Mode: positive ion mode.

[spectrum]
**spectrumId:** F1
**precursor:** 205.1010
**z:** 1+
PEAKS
* 118.0699: 999 [C5H12NS+ (loss of C3H5NO2)]
* 146.0645: 873 [C6H12NOS+ (loss of C2H5NO)]
* 143.0772: 460
* 144.0853: 443 [C7H14NS+ (loss of CH3NO2)]
* 132.0858: 311 [C6H14NS+ (loss of C2H3NO2)]
* 142.0701: 260 [C7H12NS+ (loss of CH5NO2)]
* 115.0594: 202 [C6H11S+ (loss of C2H6N2O2)]
* 130.0709: 201
* 159.0962: 178 [C7H15N2S+ (loss of CH2O2)]
* 188.0747: 148 [C8H14NO2S+ (loss of NH3)]
* 170.0645: 143 [C8H12NOS+ (loss of H2O + NH3)]
* 117.0633: 124
* 91.0602: 70
* 155.0643: 61 [C7H11N2S+ (loss of CH6O2)]
* 119.0732: 58
* 147.0688: 43
-> Formula only (level 4): ion C8H17N2O2S+; adduct uncertain. Elutes at 1.8 min.

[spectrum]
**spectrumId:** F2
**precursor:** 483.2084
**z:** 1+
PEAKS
* 179.1218: 999 [C12H16F+]
* 207.1164: 401
* 136.0805: 244
* 336.1581: 182
* 483.2119: 174 [C23H25F2N8O2+ precursor]
* 180.1225: 164
* 245.1175: 160
* 208.1180: 133
* 108.0877: 111
* 188.0744: 90 [C6H8F2N5+]
* 110.0770: 89 [C4H10F2N+]
* 339.1186: 79
* 156.0805: 78
* 465.1968: 78 [C23H23F2N8O+ (loss of H2O)]
* 129.1073: 73 [C8H14F+]
* 131.1236: 68 [C8H16F+]
* 227.1095: 66 [C10H13F2N4+]
* 137.0839: 59
* 467.1727: 59 [C22H21F2N8O2+ (loss of CH4)]
* 308.1639: 56
* 161.1132: 55
* 292.1323: 55
-> Level 4: C23H24F2N8O2 | [M+H]+. Elutes at 1.9 min.

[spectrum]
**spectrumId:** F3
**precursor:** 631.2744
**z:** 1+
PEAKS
* 263.1093: 999
* 631.2747: 503 [C26H43N6O10S+ precursor]
* 166.0584: 266
* 264.1124: 158
* 199.1114: 129 [C14H15O+]
* 129.1058: 91
* 369.1828: 77
* 240.1360: 74
* 351.1708: 73
* 244.1330: 70 [C15H18NO2+]
* 374.1397: 64
* 613.2563: 51
* 181.1027: 50
* 567.2759: 49
* 392.1513: 43
* 568.2810: 41
-> C26H43N6O10S+; most likely C26H42N6O10S as [M+H]+. No structure assigned. Likely class: Polypeptides. Estimated probability 0.91. Elutes at 2.2 min.
Ranked candidates for C26H42N6O10S [M+H]+: 23% CS(=O)CCC(NC(=O)C1CCCN1C(=O)C(CCC(=O)O)NC(=O)C(CCCCN)NC(=O)C1CCC(=O)N1)C(=O)O (in silico); 77% other

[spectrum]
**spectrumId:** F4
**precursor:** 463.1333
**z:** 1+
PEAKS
* 299.0666: 999
* 225.0477: 777
* 223.0686: 407
* 300.0671: 296
* 224.0688: 181
* 281.0550: 159
* 226.0474: 142
* 285.0144: 113
* 167.0599: 100 [C11H7N2+]
* 207.0380: 93
* 301.0616: 91
* 282.0570: 81
* 227.0435: 68
* 297.0901: 63
* 283.0343: 61
* 286.0134: 58
* 149.0527: 49
* 355.0782: 46
* 227.0254: 45
* 298.0912: 41
-> The ion is C23H22F3N2O3S+. Estimated probability 0.92. Elutes at 6.7 min.

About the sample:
Organism or sample type: Staphylococcus aureus
Instrument: maXis
Preparation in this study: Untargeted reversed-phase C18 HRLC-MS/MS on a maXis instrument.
Sample: medium: RPMI; method: RP-C18 untargeted LC-MS/MS, maXis
Dataset: UCSD U01 iARM Set01 COM01 RPMI Metabolomics Untargeted RP-C18
Repository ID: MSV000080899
